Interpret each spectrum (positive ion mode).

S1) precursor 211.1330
211.1333	15	precursor
193.1590	11
193.1226	20	C12H17O2+ loss of H2O
175.1482	5
175.1119	9	C12H15O+ loss of 2 H2O
155.1068	15
155.0705	16	C8H11O3+ (*CC1C(=O)CCC1CC(=O)O)
151.1119	60	C10H15O+ (*C1CCC(=O)C1CC=CCC)
147.1170	19	C11H15+ loss of CH2O2 + H2O
137.0963	18
137.0599	8	C8H9O2+ loss of C4H10O
135.1172	10
133.1014	100	C10H13+ loss of C2H6O3
131.0859	8	C10H11+ loss of C2H8O3
123.1173	6	C9H15+ loss of C3H4O3
119.0860	13	C9H11+ loss of C3H8O3
109.1016	27	C8H13+ loss of C4H6O3
109.0652	25	C7H9O+ loss of C5H10O2
107.0860	16	C8H11+ loss of C4H8O3
105.0704	31	C8H9+ loss of C4H10O3
99.0810	31
99.0448	5	C5H7O2+ loss of C7H12O
95.0862	19	C7H11+ loss of C5H8O3
95.0498	44	C6H7O+ loss of C6H12O2
93.0705	31	C7H9+ loss of C5H10O3
91.0548	25	C7H7+ loss of C5H12O3
85.0655	9	C5H9O+ loss of C7H10O2
83.0862	10	C6H11+ loss of C6H8O3
83.0498	8	C5H7O+ loss of C7H12O2
81.0706	30	C6H9+ loss of C6H10O3
79.0550	11	C6H7+ loss of C6H12O3
71.0499	10	C4H7O+ loss of C8H12O2
69.0707	26	C5H9+ (*CC=CCC)
67.0551	21	C5H7+ loss of C7H12O3
57.0708	5	C4H9+ (*C=CCC)
55.0552	11	C4H7+ (*C=CCC)
ID: [M+H]+, C12H18O3, CCC=CCC1C(=O)CCC1CC(=O)O, Jasmonic acid [level 2] Stereochemistry is not determined. Belongs to Fatty Acyls. CE 27.5.

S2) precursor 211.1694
211.1696	30	precursor
193.1592	15	C13H21O+ loss of H2O
193.1224	13
175.1483	17	C13H19+ loss of 2 H2O
175.1121	7
167.0707	5
155.1069	26	C9H15O2+ loss of C4H8
155.0708	9
151.1119	38	C10H15O+ loss of C3H8O
147.1168	13	C11H15+ loss of C2H8O2
137.0962	50	C9H13O+ loss of C4H10O
137.0600	5
135.1169	20	C10H15+ loss of C3H8O2
133.1013	76	C10H13+ loss of C3H10O2
123.1170	8	C9H15+ loss of C4H8O2
121.1014	6	C9H13+ loss of C4H10O2
119.0858	20
109.1016	55	C8H13+ loss of C5H10O2
109.0652	20	C7H9O+ loss of C6H14O
107.0860	21	C8H11+ loss of C5H12O2
105.0705	23	C8H9+ loss of C5H14O2
99.0809	51	C6H11O+ loss of C7H12O
99.0446	8	C5H7O2+ loss of C8H16
95.0861	36	C7H11+ loss of C6H12O2
95.0497	100	C6H7O+ loss of C7H16O
93.0705	26	C7H9+ loss of C6H14O2
91.0549	16	C7H7+ loss of C6H16O2
85.0652	9	C5H9O+ loss of C8H14O
83.0862	12	C6H11+ loss of C7H12O2
83.0500	9	C5H7O+ loss of C8H16O
81.0706	31	C6H9+ loss of C7H14O2
79.0550	9	C6H7+ loss of C7H16O2
71.0500	16	C4H7O+ loss of C9H16O
69.0707	16	C5H9+ loss of C8H14O2
67.0551	28	C5H7+ loss of C8H16O2
55.0551	18	C4H7+ loss of C9H16O2
ID: The ion is C13H23O2+. (p = 0.99). CE 27.5.

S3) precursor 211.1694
211.1693	29	precursor
193.1593	26	C13H21O+ loss of H2O
193.0868	15
175.1483	37	C13H19+ loss of 2 H2O
167.0706	22
155.1068	33	C9H15O2+ loss of C4H8
137.0963	47	C9H13O+ loss of C4H10O
135.1171	54	C10H15+ loss of C3H8O2
133.1014	48	C10H13+ loss of C3H10O2
125.0963	17	C8H13O+ loss of C5H10O
123.1167	15	C9H15+ loss of C4H8O2
123.0807	16	C8H11O+ loss of C5H12O
121.1015	14	C9H13+ loss of C4H10O2
119.0860	37
109.1016	100	C8H13+ loss of C5H10O2
109.0652	19	C7H9O+ loss of C6H14O
107.0859	33	C8H11+ loss of C5H12O2
105.0705	19	C8H9+ loss of C5H14O2
99.0810	87	C6H11O+ loss of C7H12O
99.0445	21	C5H7O2+ loss of C8H16
95.0861	72	C7H11+ loss of C6H12O2
95.0498	60	C6H7O+ loss of C7H16O
93.0705	28	C7H9+ loss of C6H14O2
91.0547	18	C7H7+ loss of C6H16O2
85.0655	28	C5H9O+ loss of C8H14O
83.0862	24	C6H11+ loss of C7H12O2
83.0497	16	C5H7O+ loss of C8H16O
81.0706	43	C6H9+ loss of C7H14O2
81.0341	15	C5H5O+ loss of C8H18O
79.0551	14	C6H7+ loss of C7H16O2
71.0499	21	C4H7O+ loss of C9H16O
69.0708	22	C5H9+ loss of C8H14O2
69.0344	19	C4H5O+ loss of C9H18O
67.0551	50	C5H7+ loss of C8H16O2
57.0343	14	C3H5O+ loss of C10H18O
55.0552	29	C4H7+ loss of C9H16O2
ID: The ion is C13H23O2+. (p = 0.99). CE 27.5.

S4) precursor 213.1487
213.1483	94	precursor
195.1748	13
195.1382	44	C12H19O2+ loss of H2O
177.1640	83
177.1286	9	C12H17O+ loss of 2 H2O
158.9967	9
149.1327	9	C11H17+ loss of CH2O2 + H2O
135.1172	22	C10H15+ loss of C2H6O3
133.1015	12	C10H13+ loss of C2H8O3
125.0964	49	C8H13O+ loss of C4H8O2
121.1015	61	C9H13+ loss of C3H8O3
116.9865	9
111.0809	22	C7H11O+ loss of C5H10O2
109.1016	29	C8H13+ loss of C4H8O3
107.0860	56	C8H11+ loss of C4H10O3
105.0704	13	C8H9+ loss of C4H12O3
99.0810	36	C6H11O+ loss of C6H10O2
98.9759	21
97.1018	72	C7H13+ loss of C5H8O3
97.0654	100	C6H9O+ loss of C6H12O2
95.0861	49	C7H11+ loss of C5H10O3
93.0705	40	C7H9+ loss of C5H12O3
91.0549	12	C7H7+ loss of C5H14O3
87.0448	10	C4H7O2+ loss of C8H14O
85.0655	15	C5H9O+ loss of C7H12O2
85.0291	20	C4H5O2+ loss of C8H16O
83.0862	60	C6H11+ loss of C6H10O3
81.0707	52	C6H9+ loss of C6H12O3
79.0549	26	C6H7+ loss of C6H14O3
71.0500	73	C4H7O+ loss of C8H14O2
69.0707	38	C5H9+ loss of C7H12O3
69.0343	11	C4H5O+ loss of C8H16O2
67.0551	40	C5H7+ loss of C7H14O3
56.9656	8
55.0552	81	C4H7+ loss of C8H14O3
55.0188	18	C3H3O+ loss of C9H18O2
ID: The ion is C12H21O3+. (p = 1.00). CE 27.5.

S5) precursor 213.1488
213.1485	100	precursor
195.1382	39	C12H19O2+ loss of H2O
189.1125	7
177.1274	7	C12H17O+ loss of 2 H2O
159.1171	5	C12H15+ loss of 3 H2O
153.0916	4
149.1326	5	C11H17+ loss of CH2O2 + H2O
135.1169	6	C10H15+ loss of C2H6O3
135.0804	6	C9H11O+ loss of C3H10O2
133.1011	5	C10H13+ loss of C2H8O3
131.0854	6	C10H11+ loss of C2H10O3
125.0964	44	C8H13O+ loss of C4H8O2
121.1015	5	C9H13+ loss of C3H8O3
117.0700	6	C9H9+ loss of C3H12O3
111.0806	3
109.1016	15	C8H13+ loss of C4H8O3
107.0861	24	C8H11+ loss of C4H10O3
105.0703	4
97.1018	66	C7H13+ loss of C5H8O3
97.0654	100	C6H9O+ loss of C6H12O2
95.0861	11	C7H11+ loss of C5H10O3
93.0706	18	C7H9+ loss of C5H12O3
91.0549	7	C7H7+ loss of C5H14O3
87.0447	10	C4H7O2+ loss of C8H14O
85.0655	6	C5H9O+ loss of C7H12O2
83.0863	45	C6H11+ loss of C6H10O3
83.0497	6	C5H7O+ loss of C7H14O2
81.0706	36	C6H9+ loss of C6H12O3
79.0550	19	C6H7+ loss of C6H14O3
71.0500	69	C4H7O+ loss of C8H14O2
69.0707	14	C5H9+ loss of C7H12O3
69.0342	6	C4H5O+ loss of C8H16O2
67.0551	33	C5H7+ loss of C7H14O3
59.0499	3
55.0552	73	C4H7+ loss of C8H14O3
55.0188	16	C3H3O+ loss of C9H18O2
ID: The ion is C12H21O3+. (p = 1.00). CE 27.5.

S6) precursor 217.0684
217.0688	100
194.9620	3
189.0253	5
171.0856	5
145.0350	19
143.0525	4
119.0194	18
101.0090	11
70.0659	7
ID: Not annotated. CE 27.5.

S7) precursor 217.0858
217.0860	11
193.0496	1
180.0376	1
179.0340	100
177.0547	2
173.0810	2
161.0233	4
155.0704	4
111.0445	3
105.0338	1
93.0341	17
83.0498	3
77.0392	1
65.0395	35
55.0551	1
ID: No annotation. CE 27.5.

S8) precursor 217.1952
217.1953	100	precursor
200.1282	2
189.1640	4	C14H21+ loss of C2H4
175.1483	11	C13H19+ loss of C3H6
173.0811	9
161.1326	59	C12H17+ loss of C4H8
159.1169	3	C12H15+ loss of C4H10
155.0705	14
149.1329	4	C11H17+ loss of C5H8
147.1170	27	C11H15+ loss of C5H10
135.1170	16	C10H15+ loss of C6H10
133.1015	22	C10H13+ loss of C6H12
131.0859	2
129.0549	2
127.0756	2
123.1171	16	C9H15+ loss of C7H10
121.1015	30	C9H13+ loss of C7H12
119.0858	32	C9H11+ loss of C7H14
113.0600	2
111.0444	13
109.1016	44	C8H13+ loss of C8H12
107.0860	30	C8H11+ loss of C8H14
105.0704	35	C8H9+ loss of C8H16
101.0603	4
97.1017	2
95.0861	47	C7H11+ loss of C9H14
93.0705	20	C7H9+ loss of C9H16
91.0548	12	C7H7+ loss of C9H18
83.0861	7	C6H11+ loss of C10H14
83.0498	9
81.0706	30	C6H9+ loss of C10H16
79.0549	9	C6H7+ loss of C10H18
69.0707	11	C5H9+ loss of C11H16
67.0551	21	C5H7+ loss of C11H18
57.0706	2
55.0551	12	C4H7+ loss of C12H18
ID: The ion is C16H25+. (p = 1.00). CE 27.5.

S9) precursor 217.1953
217.1954	100	precursor
200.1284	4
189.1642	3	C14H21+ loss of C2H4
175.1485	11	C13H19+ loss of C3H6
173.0812	14
161.1328	67	C12H17+ loss of C4H8
159.1173	4	C12H15+ loss of C4H10
155.0704	25
149.1326	4	C11H17+ loss of C5H8
147.1171	29	C11H15+ loss of C5H10
135.1171	17	C10H15+ loss of C6H10
133.1014	26	C10H13+ loss of C6H12
131.0855	3	C10H11+ loss of C6H14
129.0551	5
127.0758	2
123.1172	18	C9H15+ loss of C7H10
121.1015	25	C9H13+ loss of C7H12
119.0859	41	C9H11+ loss of C7H14
113.0601	3
111.0446	20
109.1017	51	C8H13+ loss of C8H12
107.0860	31	C8H11+ loss of C8H14
105.0704	42	C8H9+ loss of C8H16
101.0601	5
95.0862	49	C7H11+ loss of C9H14
93.0706	20	C7H9+ loss of C9H16
91.0549	15	C7H7+ loss of C9H18
87.0449	2
83.0863	6	C6H11+ loss of C10H14
83.0499	13
81.0707	30	C6H9+ loss of C10H16
79.0551	9	C6H7+ loss of C10H18
69.9730	5
69.0708	15	C5H9+ loss of C11H16
67.0551	21	C5H7+ loss of C11H18
55.0552	16	C4H7+ loss of C12H18
ID: The ion is C16H25+. (p = 1.00). CE 27.5.

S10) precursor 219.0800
219.0801	35	precursor
203.1424	4
202.0536	12	C8H12NO3S+ loss of NH3
201.0695	9	C8H13N2O2S+ loss of H2O
176.0377	4
159.0591	2
159.0291	19
158.0272	18	C6H8NO2S+ loss of C2H7NO
156.0478	2
130.0326	3
126.0550	4
116.0710	42	C5H10NO2+ loss of C3H5NOS
116.0168	11	C4H6NOS+ loss of C4H9NO2
104.0171	6	C3H6NOS+ loss of C5H9NO2
103.0395	12
102.0377	100	C4H8NS+ loss of C4H7NO3
98.0605	13	C5H8NO+ loss of C3H7NO2S
98.0242	4
90.0556	32	C3H8NO2+ loss of C5H7NOS
87.0447	4	C4H7O2+ loss of C4H8N2OS
87.0270	3
86.9907	2
85.0113	81	C4H5S+ loss of C4H10N2O3
84.0450	3
76.0223	5	C2H6NS+ loss of C6H9NO3
75.0449	11	C3H7O2+ loss of C5H8N2OS
72.0452	5	C3H6NO+ loss of C5H9NO2S
71.0137	7	C3H3O2+ loss of C5H12N2OS
70.0634	2
70.0295	2
68.0501	2
61.0292	4
58.9959	10	C2H3S+ loss of C6H12N2O3
56.9656	3
56.0504	9	C3H6N+ loss of C5H9NO3S
55.0187	8	C3H3O+ loss of C5H12N2O2S
ID: C8H15N2O3S+; most likely C8H14N2O3S as [M+H]+. No structure assigned. (p = 0.92). CE 27.5.
Possible structures for C8H14N2O3S [M+H]+ (probability): CC1NC(C(=O)NCCC(=O)O)CS1 (in silico) (9%) | CC1NC(C(=O)NC(C)C(=O)O)CS1 (4%) | C=CSCC(N)C(=O)NC(C)C(=O)O (in silico) (3%) | other (84%)

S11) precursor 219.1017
219.1019	95	precursor
201.0912	38	C13H13O2+ loss of H2O
191.1071	9	C12H15O2+ loss of CO
189.0913	100	C12H13O2+ loss of CH2O
188.0832	5
186.0680	19	C12H10O2+•
175.0753	9	C11H11O2+ loss of C2H4O
174.0678	81	C11H10O2+•
173.0605	4
170.0733	8
169.0649	16	C12H9O+ loss of CH6O2
163.0757	2
161.0966	6	C11H13O+ loss of C2H2O2
160.0520	5
159.0808	29	C11H11O+ loss of C2H4O2
159.0443	3
158.0728	25	C11H10O+•
157.0650	22	C11H9O+ loss of C2H6O2
148.0522	2
146.0730	7
145.0654	7	C10H9O+ loss of C3H6O2
144.0572	7
143.0492	3
141.0700	38	C11H9+ loss of C2H6O3
137.0599	4	C8H9O2+ loss of C5H6O
133.1014	4	C10H13+ loss of C3H2O3
131.0858	36	C10H11+ loss of C3H4O3
131.0496	7	C9H7O+ loss of C4H8O2
130.0777	2
129.0702	44	C10H9+ loss of C3H6O3
128.0623	11	C10H8+•
116.0626	2
115.0547	12	C9H7+ loss of C4H8O3
105.0703	4	C8H9+ loss of C5H6O3
103.0548	3
91.0550	13	C7H7+ loss of C6H8O3
ID: The ion is C13H15O3+. (p = 1.00). CE 27.5.

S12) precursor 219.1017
219.1017	97	precursor
203.1428	9
201.0912	39	C13H13O2+ loss of H2O
191.1071	8	C12H15O2+ loss of CO
189.0912	100	C12H13O2+ loss of CH2O
188.0831	5
186.0678	18	C12H10O2+•
178.0502	13
175.0757	11	C11H11O2+ loss of C2H4O
174.0678	79	C11H10O2+•
173.0600	5	C11H9O2+ loss of C2H6O
170.0730	8
169.0648	14	C12H9O+ loss of CH6O2
161.0966	6	C11H13O+ loss of C2H2O2
160.0519	6
159.0807	29	C11H11O+ loss of C2H4O2
159.0444	4	C10H7O2+ loss of C3H8O
158.0728	23	C11H10O+•
157.0649	24	C11H9O+ loss of C2H6O2
146.0724	5
145.0651	10	C10H9O+ loss of C3H6O2
144.0569	5
141.0701	40	C11H9+ loss of C2H6O3
137.0599	4	C8H9O2+ loss of C5H6O
133.1012	5	C10H13+ loss of C3H2O3
131.0858	43	C10H11+ loss of C3H4O3
131.0496	10	C9H7O+ loss of C4H8O2
129.0702	46	C10H9+ loss of C3H6O3
128.0622	10	C10H8+•
119.0856	4
117.0701	5	C9H9+ loss of C4H6O3
116.0624	4
115.0546	12	C9H7+ loss of C4H8O3
105.0702	5	C8H9+ loss of C5H6O3
98.9760	7
91.0549	13	C7H7+ loss of C6H8O3
ID: The ion is C13H15O3+. (p = 1.00). CE 27.5.

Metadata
Source given for the study: Rhynchosia volubilis
Acquired on: Q Exactive
Dataset: Reference metabolome of Rhynchosia volubilis, several tissues, redundant spectra removed
